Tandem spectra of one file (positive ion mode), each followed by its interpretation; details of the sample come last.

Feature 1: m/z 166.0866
121.084 13
120.081 89 C8H10N+ (CH2O2 lost)
119.072 3
118.064 3
104.058 10
103.055 100 C8H7+ (CH5NO2 lost)
102.048 3
93.071 5 C7H9+ (C2H3NO2 lost)
91.055 9 C7H7+ (C2H5NO2 lost)
-> Ion formula C9H12NO2+; adduct and structure open. It comes off at 27 s.

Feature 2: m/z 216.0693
155.055 5
154.051 28 C7H8NO3+ (C2H6S lost)
152.071 10 C8H10NO2+ (CH4OS lost)
139.060 10
138.056 100 C7H8NO2+ (C2H6OS lost)
138.022 2
136.039 13 C7H6NO2+ (C2H8OS lost)
124.076 2
122.061 6
110.061 4
108.045 5 C6H6NO+
107.074 2
94.065 2
-> C9H14NO3S+; most likely C9H13NO3S as [M+H]+. No structure assigned. Class: Pyridines and derivatives. It comes off at 30 s.
Possible structures for C9H13NO3S [M+H]+ (probability): 3,4-dimethoxy-2-(methylsulfinylmethyl)pyridine, COc1ccnc(CS(C)=O)c1OC 0.36; other 0.64

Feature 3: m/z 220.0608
193.068 7
192.065 33 C10H10NO3+ (CO lost)
175.059 12
174.056 100 C10H8NO2+ (CH2O2 lost)
173.047 12 C10H7NO2+•
160.042 4
147.064 6
146.061 46 C9H8NO+ (C2H2O3 lost)
145.053 4
145.027 4
118.065 34 C8H8N+
117.058 8
116.050 9 C8H6N+
91.054 6 C7H7+
-> C11H10NO4+; most likely C11H9NO4 as [M+H]+. No structure assigned. It comes off at 153 s.
Possible structures for C11H9NO4 [M+H]+ (probability): 4-hydroxy-8-methoxyquinoline-2-carboxylic acid, COc1cccc2c(O)cc(C(=O)O)nc12 0.40; 2-(8-hydroxy-4-oxo-1H-quinolin-2-yl)acetic acid, O=C(O)Cc1cc(=O)c2cccc(O)c2[nH]1 0.04; other 0.56

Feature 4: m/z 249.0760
186.065 10
185.060 59 C12H9O2+ (CH2O2 + H2O lost)
175.075 7 C11H11O2+ (C2H2O3 lost)
174.069 7
173.061 17 C11H9O2+ (C2H4O3 lost)
157.065 38 C11H9O+ (C2H4O4 lost)
147.082 8
146.068 20
145.065 100 C10H9O+
129.070 32 C10H9+
128.061 10
119.088 7
117.070 19 C9H9+
115.058 18
-> C13H13O5+; most likely C13H12O5 as [M+H]+. No structure assigned. It comes off at 153 s.

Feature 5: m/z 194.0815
149.080 6
148.076 32 C9H10NO+ (CH2O2 lost)
135.044 3
131.068 11
130.066 100 C9H8N+ (CH2O2 + H2O lost)
128.051 2
120.079 7
120.045 7
118.064 3
107.051 4
106.065 8
103.052 3
94.066 4
92.052 2
-> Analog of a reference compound (CC(O)CNC(Cc1ccccc1)C(=O)O); mass difference -30.0470, -C2H6. That gives C10H11NO3 ([M+H]+). The formula is firmer than the structure. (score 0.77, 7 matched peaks). It comes off at 189 s.

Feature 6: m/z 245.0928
171.063 18
170.060 100 C11H8NO+ (C2H5NO2 lost)
143.069 2
142.066 17 C10H8N+
116.057 3
115.055 28 C9H7+
-> C13H13N2O3+; most likely C13H12N2O3 as [M+H]+. No structure assigned. Class: Carboxylic acids and derivatives. It comes off at 201 s.
Possible structures for C13H12N2O3 [M+H]+ (probability): Indolyl-3-acryloylglycine, O=C(O)CNC(=O)C=Cc1c[nH]c2ccccc12 0.30; 2-[3-(1H-indol-2-yl)prop-2-enoylamino]acetic acid, O=C(O)CNC(=O)C=Cc1cc2ccccc2[nH]1 0.18; other 0.52

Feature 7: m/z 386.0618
386.060 19 precursor
322.099 16 C15H14F2N3O3+ (O2S lost)
307.076 34 C14H11F2N3O3+•
290.076 11
202.017 7 C7H8NO4S+
185.053 100 C8H7F2N2O+
156.066 15
154.050 33
139.063 13 C7H9NO2+•
138.055 71 C7H8NO2+
126.056 62
121.051 7
110.061 31
108.045 18
-> C15H14F2N3O5S+; most likely C15H13F2N3O5S as [M+H]+. No structure assigned. Class: Benzimidazoles. It comes off at 208 s.
Possible structures for C15H13F2N3O5S [M+H]+ (probability): COc1c(CS(=O)(=O)c2nc3ccc(OC(F)F)cc3[nH]2)[nH]ccc1=O (in silico) 0.18; other 0.82

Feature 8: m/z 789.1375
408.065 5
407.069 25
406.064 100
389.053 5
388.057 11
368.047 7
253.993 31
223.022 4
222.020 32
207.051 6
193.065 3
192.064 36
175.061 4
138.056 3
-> Ion formula C32H30F4N6NaO8S2+; adduct and structure open. Class: Benzimidazoles. It comes off at 227 s.

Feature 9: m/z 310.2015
310.202 18 precursor
245.102 12
230.106 16
218.021 12
207.084 15
179.085 30 C14H11+
178.078 12 C14H10+•
157.048 15
156.077 42
156.012 15
144.101 41 C7H14NO2+
108.044 21 C6H6NO+
105.069 18 C8H9+
85.029 100 C4H5O2+
-> Ion formula C17H28NO4+; adduct and structure open. Class: Fatty Acyls. It comes off at 236 s.

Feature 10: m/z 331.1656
257.128 14 C15H17N2O2+ (C3H6O2 lost)
247.084 14 C13H13NO4+•
227.114 8
209.097 7
208.096 50 C11H14NO3+
194.081 15 C10H12NO3+
181.103 15
180.103 100 C10H14NO2+
176.068 17
149.079 15
148.076 96 C9H10NO+
135.068 8
134.060 26 C8H8NO+
106.067 18
-> Ion formula C18H23N2O4+; adduct and structure open. It comes off at 256 s.

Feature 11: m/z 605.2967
482.233 4 C31H32NO4+
478.249 2
357.176 3
315.136 2
303.168 8 C12H23N4O5+
302.158 8
301.155 29 C17H21N2O3+
285.125 4
182.081 5 C9H12NO3+
181.105 12
180.103 100 C10H14NO2+
179.097 4
164.074 4
122.059 5
-> C33H41N4O7+; most likely C33H40N4O7 as [M+H]+. No structure assigned. Class: Tetrapyrroles and derivatives. It comes off at 262 s.

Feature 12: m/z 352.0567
352.056 100 precursor
337.031 9
320.040 6
305.060 12 C14H9F2N3O3+•
304.050 24
279.057 11 C13H9F2N2O3+ (C2H3NS lost)
270.032 4
256.053 5
168.014 4 C4H7FNO3S+
156.069 4
138.056 13
126.054 33 C6H8NO2+
123.046 4
108.046 5 C3H7FNO2+
-> Precursor ion composition C15H12F2N3O3S+; no structure assigned. It comes off at 272 s.

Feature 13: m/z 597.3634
386.315 21
385.311 100 C26H41O2+
368.305 8
367.300 26 C26H39O+
349.292 18
287.137 8
255.210 10 C19H27+
253.197 11 C19H25+
241.195 9 C18H25+
227.179 13 C17H23+
215.176 8
213.165 8 C16H21+
184.075 15
145.103 9
-> Ion formula C32H53O10+; adduct and structure open. Class: Steroids and steroid derivatives. It comes off at 284 s.

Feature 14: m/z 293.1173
252.072 6
251.070 54 C16H11O3+ (C3H6 lost)
223.077 5
215.071 8 C13H11O3+ (C6H6 lost)
191.033 13
189.055 23 C11H9O3+
183.081 9 C13H11O+
176.042 13
175.039 100 C10H7O3+
155.086 6 C12H11+
131.087 5
121.029 15 C7H5O2+
107.050 14 C7H7O+
105.070 8 C8H9+
-> C19H17O3+; most likely C19H16O3 as [M+H]+. No structure assigned. Class: Coumarins and derivatives. It comes off at 303 s.
Possible structures (probability): 2-methyl-4-phenyl-3,4-dihydro-2H-pyrano[3,2-c]chromen-5-one, CC1CC(c2ccccc2)c2c(c3ccccc3oc2=O)O1 as [M+H]+ 0.19; S,R-Warfarin alcohol, CC(O)CC(c1ccccc1)c1c(O)c2ccccc2oc1=O as [M+H-H2O]+ 0.10; other 0.71

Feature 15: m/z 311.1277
252.074 9
251.071 52 C16H11O3+ (C3H8O lost)
223.076 5 C15H11O2+ (C4H8O2 lost)
215.071 7 C13H11O3+ (C6H8O lost)
191.034 14 C10H7O4+
189.055 20 C11H9O3+
183.081 9 C13H11O+
176.043 11
175.039 100 C10H7O3+
163.039 10 C9H7O3+
121.029 13 C7H5O2+
107.049 13 C7H7O+
105.070 11 C8H9+
91.055 5 C7H7+
-> Ion formula C19H19O4+; adduct and structure open. Class: Coumarins and derivatives. It comes off at 304 s.

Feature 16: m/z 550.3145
550.313 11 precursor
547.348 3
532.290 2
258.114 4
185.076 10
184.073 100 C5H15NO4P+
181.124 3
125.000 3 C2H6O4P+
104.108 24 C5H14NO+
86.097 7 C5H12N+
-> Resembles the [M+H]+ spectrum of LPC 18:3 (m/z 518.3241); the precursor differs by +O2. That gives C26H48NO9P ([M+H]+). The link is tentative. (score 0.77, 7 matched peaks). It comes off at 307 s.

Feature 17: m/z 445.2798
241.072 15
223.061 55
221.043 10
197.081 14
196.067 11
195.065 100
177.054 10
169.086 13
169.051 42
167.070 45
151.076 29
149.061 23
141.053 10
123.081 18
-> No confident match or formula. It comes off at 410 s.

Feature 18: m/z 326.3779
326.377 100 precursor
187.223 3
186.222 46 C12H28N+
186.159 2
185.211 4
184.206 3 C12H26N+
179.112 2
173.128 2
-> Didecyl-dimethylammonium, CCCCCCCCCC[N+](C)(C)CCCCCCCCCC or a close isomer (C22H48N, [M]+). Class: Organonitrogen compounds. It comes off at 429 s.
Possible structures for C22H48N [M]+ (probability): Didecyl-dimethylammonium, CCCCCCCCCC[N+](C)(C)CCCCCCCCCC 0.95; other 0.05

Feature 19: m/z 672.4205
672.422 17 precursor
614.350 22
613.347 44 C30H55NaO9P+ (C3H9N lost)
491.355 5
490.360 34
489.355 100 C28H50NaO5+
467.372 13
441.231 4
357.105 4
185.074 3
184.074 50
146.982 38 C2H5NaO4P+
109.101 5 C8H13+
86.098 3
-> Lipid PC 25:1;O (C33H64NO9P, [M+Na]+); chains and positions are not fixed. It comes off at 463 s.

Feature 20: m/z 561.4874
561.485 62 precursor
559.397 86
263.238 73 C18H31O+
245.226 100 C18H29+
189.163 36 C14H21+
175.147 46
161.133 44 C12H17+
149.133 35 C11H17+
147.118 59
133.102 68 C10H13+
121.101 31 C9H13+
109.102 55 C8H13+
97.101 42 C7H13+
95.087 52
-> Ion formula C36H65O4+; adduct and structure open. Class: Fatty Acyls. It comes off at 474 s.

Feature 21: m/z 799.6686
797.495 2
705.432 4
704.433 4
679.456 7
678.454 15
423.215 3
422.214 14
404.205 2
380.164 3
292.149 12
250.105 5
185.074 4
184.074 100 C5H15NO4P+
-> Level 3: SM 41:2;O2 | C46H91N2O6P | [M+H]+. It comes off at 554 s.

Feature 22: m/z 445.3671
417.370 15
307.299 12 C21H39O+
203.107 11 C13H15O2+
193.085 11 C11H13O3+
175.113 11 C12H15O+
165.093 19
165.057 15
163.150 16
139.075 100 C8H11O2+
137.061 18 C8H9O2+
135.117 14 C10H15+
109.100 12
107.087 27
95.086 14 C7H11+
-> Ion formula C29H49O3+; adduct and structure open. It comes off at 617 s.
Possible structures for C29H48O3 [M+H]+ (probability): Cc1c(C)c2c(c(C=O)c1O)CCC(C)(CCCC(C)CCCC(C)CCCC(C)C)O2 0.08; CC(=CCC1=C(C)C(=O)C2(C)OC2(C)C1=O)CCCC(C)CCCC(C)CCCC(C)C 0.04; other 0.88

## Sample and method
Organism: Homo sapiens
Mass spectrometer: maXis
Study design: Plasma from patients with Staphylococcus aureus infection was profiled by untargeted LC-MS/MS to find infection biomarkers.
This injection: material: plasma
Title: S aureus infection biomarkers
Keywords: GNPS, Metabolomics, plasma, human
